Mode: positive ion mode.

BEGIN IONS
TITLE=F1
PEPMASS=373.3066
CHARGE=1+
58.0657 55 C3H8N+
69.0702 49 C5H9+
70.0655 701 C4H8N+
81.0701 59 C6H9+
83.0858 62 C6H11+
87.0918 99 C4H11N2+
88.0758 74 C4H10NO+
95.0856 53 C7H11+
97.1013 52 C7H13+
115.0867 74 C5H11N2O+
121.1013 54 C9H13+
135.1170 46 C10H15+
223.2059 58 C15H27O+
290.2482 78 C19H32NO+
308.2587 651 C19H34NO2+
309.2624 127
309.2900 147 C19H37N2O+
337.2853 999 C20H37N2O2+
338.2692 83 C20H36NO3+
338.2887 240
355.2959 389 C20H39N2O3+
356.2994 110
END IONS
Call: C20H41N2O4+; most likely C20H40N2O4 as [M+H]+. No structure assigned. Eluted at 4.2 min.

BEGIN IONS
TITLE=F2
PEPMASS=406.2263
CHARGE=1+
67.0547 320 C5H7+
79.0545 270 C6H7+
81.0701 617 C6H9+
93.0700 582 C7H9+
95.0856 661 C7H11+
97.1013 366 C7H13+
105.0700 343 C8H9+
107.0856 589 C8H11+
109.1014 384 C8H13+
119.0857 417 C9H11+
121.1013 500 C9H13+
125.0963 488 C8H13O+
126.0222 999 C2H8NO3S+
133.1014 524 C10H13+
135.1170 366 C10H15+
147.1171 325 C11H15+
159.1171 301 C12H15+
203.1279 521 C10H19O4+
275.2009 606 C18H27O2+
277.2166 701 C18H29O2+
335.2373 289
353.2479 476
END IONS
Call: The ion is best explained as C19H36NO6S+. Eluted at 4.2 min.

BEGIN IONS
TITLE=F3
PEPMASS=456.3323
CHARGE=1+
60.0813 309 C3H10N+
67.0546 79 C5H7+
69.0703 46 C5H9+
79.0545 48 C6H7+
81.0701 111 C6H9+
83.0857 52 C6H11+
85.0286 999 C4H5O2+
86.0319 41
93.0700 80 C7H9+
95.0856 77 C7H11+
107.0856 72 C8H11+
109.1013 53 C8H13+
121.1013 220 C9H13+
126.0221 96
133.1014 52 C10H13+
135.1169 166 C10H15+
144.1021 83 C7H14NO2+
147.1170 45 C11H15+
149.1326 64 C11H17+
277.2165 147 C18H29O2+
379.2483 62 C22H35O5+
456.3323 507 C25H46NO6+ (precursor)
END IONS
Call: [M+H]+ of CAR 18:2;O2, C25H45NO6 (rule-based lipid annotation). Eluted at 4.3 min.

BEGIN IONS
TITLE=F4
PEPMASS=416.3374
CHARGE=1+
60.0813 137 C3H10N+
67.0547 34
69.0703 43 C5H9+
81.0702 121 C6H9+
85.0286 999 C4H5O2+
86.0319 37
93.0700 48 C7H9+
95.0857 98 C7H11+
97.0649 44 C6H9O+
97.1013 42 C7H13+
107.0857 56 C8H11+
109.1013 115 C8H13+
118.0864 95 C5H12NO2+
121.1013 51 C9H13+
123.1169 39
126.0223 66
133.1013 51 C10H13+
135.1171 40 C10H15+
144.1023 36
259.1906 79 C14H27O4+
397.3109 51
416.3373 314 C23H46NO5+ (precursor)
END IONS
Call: Level 3: CAR 16:0;O | C23H45NO5 | [M+H]+. Only the carbons, unsaturation and extra oxygens of the chain are known. Eluted at 4.2 min.

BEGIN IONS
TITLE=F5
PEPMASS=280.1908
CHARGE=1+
55.0548 226 C4H7+
57.0704 133 C4H9+
67.0546 235 C5H7+
69.0703 477 C5H9+
81.0701 459 C6H9+
83.0857 453 C6H11+
95.0856 411 C7H11+
97.1013 443 C7H13+
107.0856 148 C8H11+
109.1013 255 C8H13+
111.1170 169 C8H15+
119.0856 129 C9H11+
121.1013 201 C9H13+
133.1014 168 C10H13+
135.1170 173 C10H15+
147.1170 168 C11H15+
149.0963 999 C10H13O+
149.1327 140 C11H17+
150.0997 146
245.1539 361 C16H21O2+
245.2268 161
263.2373 147
END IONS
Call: Tentative composition C16H26NO3+. Another ion of the same compound would help confirm this. Eluted at 4.3 min.

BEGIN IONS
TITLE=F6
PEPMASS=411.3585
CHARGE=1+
60.0449 621 C2H6NO+
67.0547 220 C5H7+
69.0702 226 C5H9+
72.0811 634 C4H10N+
81.0701 999 C6H9+
85.0286 518 C4H5O2+
93.0701 265 C7H9+
95.0856 604 C7H11+
107.0857 255 C8H11+
109.1013 361 C8H13+
121.1014 367 C9H13+
123.1171 204 C9H15+
133.1013 209 C10H13+
135.1169 287 C10H15+
147.1170 181 C11H15+
149.1327 281 C11H17+
191.0486 410
209.0592 634
331.2250 169
376.3218 444 C24H42NO2+
393.3477 635 C24H45N2O2+
411.3586 598 C24H47N2O3+ (precursor)
END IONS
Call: Tentative composition C24H47N2O3+. Eluted at 4.2 min.

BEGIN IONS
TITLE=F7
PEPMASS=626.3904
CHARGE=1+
70.0655 173
81.0701 753 C6H9+
95.0856 360 C7H11+
99.0806 156 C6H11O+
107.0856 227 C8H11+
109.1014 999 C8H13+
121.1013 207 C9H13+
127.1120 145 C8H15O+
135.0804 156 C9H11O+
135.1171 136 C10H15+
145.1225 149 C8H17O2+
147.1170 200 C11H15+
159.1171 217 C12H15+
161.1325 152 C12H17+
253.1956 158 C19H25+
269.1903 157 C19H25O+
271.2061 230 C19H27O+
397.3115 243 C27H41O2+
415.3203 363 C27H43O3+
417.3359 134 C27H45O3+
433.3320 379 C27H45O4+
434.3350 237
END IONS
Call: C33H56NO10+; most likely C33H52O10 as [M+NH4]+. No structure assigned. Eluted at 4.2 min.

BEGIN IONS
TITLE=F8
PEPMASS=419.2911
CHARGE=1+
67.0547 234 C5H7+
70.0655 999 C4H8N+
81.0701 243 C6H9+
93.0701 138 C7H9+
95.0856 202 C7H11+
107.0856 135 C8H11+
109.1014 185 C8H13+
112.0758 390 C6H10NO+
114.0915 269 C6H12NO+
121.1013 163 C9H13+
126.0221 130
129.1024 169 C6H13N2O+
131.1181 122 C6H15N2O+
147.0806 179 C10H11O+
149.0963 183 C10H13O+
151.0756 198 C9H11O2+
175.0755 160 C11H11O2+
189.1274 166 C13H17O+
253.1588 119
342.2430 223 C22H32NO2+
401.2803 394 C24H37N2O3+
419.2900 161 C24H39N2O4+ (precursor)
END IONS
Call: The ion is C24H39N2O4+. Eluted at 4.2 min.

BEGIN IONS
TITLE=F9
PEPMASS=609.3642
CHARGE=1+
57.0704 59 C4H9+
67.0546 92 C5H7+
69.0703 64 C5H9+
81.0701 401 C6H9+
95.0856 101 C7H11+
97.0649 91 C6H9O+
99.0804 60 C6H11O+
109.1013 999 C8H13+
110.1046 71
127.1119 160 C8H15O+
133.1014 86 C10H13+
145.1226 100 C8H17O2+
175.1117 58 C12H15O+
253.1954 90 C19H25+
269.1904 162 C19H25O+
271.2059 252 C19H27O+
299.2372 91 C21H31O+
397.3106 66 C27H41O2+
415.3212 174 C27H43O3+
416.3243 68
433.3315 267 C27H45O4+
434.3353 74
END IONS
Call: The ion is C33H53O10+. Eluted at 4.2 min.

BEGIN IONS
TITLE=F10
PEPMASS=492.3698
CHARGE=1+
60.0813 109 C3H10N+
81.0701 106 C6H9+
85.0286 467 C4H5O2+
93.0701 120 C7H9+
95.0856 106 C7H11+
107.0857 117 C8H11+
109.1014 148 C8H13+
119.0858 80 C9H11+
120.0657 82 C4H10NO3+
121.1014 137 C9H13+
123.0442 178 C7H7O2+
133.1013 204 C10H13+
135.1169 92 C10H15+
147.1170 148 C11H15+
149.0963 999 C10H13O+
150.0996 108
151.0756 109 C9H11O2+
163.0756 99 C10H11O2+
175.1119 142 C12H15O+
189.1275 751 C13H17O+
190.1307 80
203.1432 170 C14H19O+
END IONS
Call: [M+H]+ of CAR 22:4;O, C29H49NO5 (rule-based lipid annotation). Eluted at 4.2 min.

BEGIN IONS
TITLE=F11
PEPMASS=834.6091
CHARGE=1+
213.1639 44 C16H21+
245.1535 32
319.2426 48 C24H31+
337.2527 59 C24H33O+
355.2636 999 C24H35O2+
356.2669 256
373.2742 624 C24H37O3+
374.2773 138
391.2841 38
426.3219 136 C24H44NO5+
END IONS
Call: The ion is C48H84NO10+. Eluted at 4.1 min.

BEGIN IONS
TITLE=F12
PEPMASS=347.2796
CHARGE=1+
67.0546 380 C5H7+
69.0703 195 C5H9+
79.0544 174 C6H7+
81.0701 733 C6H9+
83.0857 206 C6H11+
91.0543 279 C7H7+
93.0700 182 C7H9+
95.0856 797 C7H11+
97.1014 152 C7H13+
107.0856 261 C8H11+
109.1013 565 C8H13+
121.1013 397 C9H13+
123.1169 330 C9H15+
131.0857 136 C10H11+
133.1013 139 C10H13+
135.1170 236 C10H15+
149.1327 174 C11H17+
243.2113 166 C18H27+
261.2215 307 C18H29O+
277.2168 227 C18H29O2+
279.2321 999 C18H31O2+
280.2356 171
END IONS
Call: C19H39O5+; most likely C19H38O5 as [M+H]+. No structure assigned. Eluted at 4.2 min.
Chance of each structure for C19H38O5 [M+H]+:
methyl 9,10,18-trihydroxyoctadecanoate, COC(=O)CCCCCCCC(O)C(O)CCCCCCCCO, p=4%
9,18-dihydroxy-10-methoxyoctadecanoic acid, COC(CCCCCCCCO)C(O)CCCCCCCC(=O)O, p=4%
10,18-dihydroxy-9-methoxyoctadecanoic acid, COC(CCCCCCCC(=O)O)C(O)CCCCCCCCO, p=4%
none of these, p=88%

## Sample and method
Sample origin: Mus musculus
Instrument: Q Exactive
Method: C18 positive mode DDA Q Exactive
Material: feces
Dataset: Maternal Infant Mouse Antibiotics
Tags: antibiotics, milk
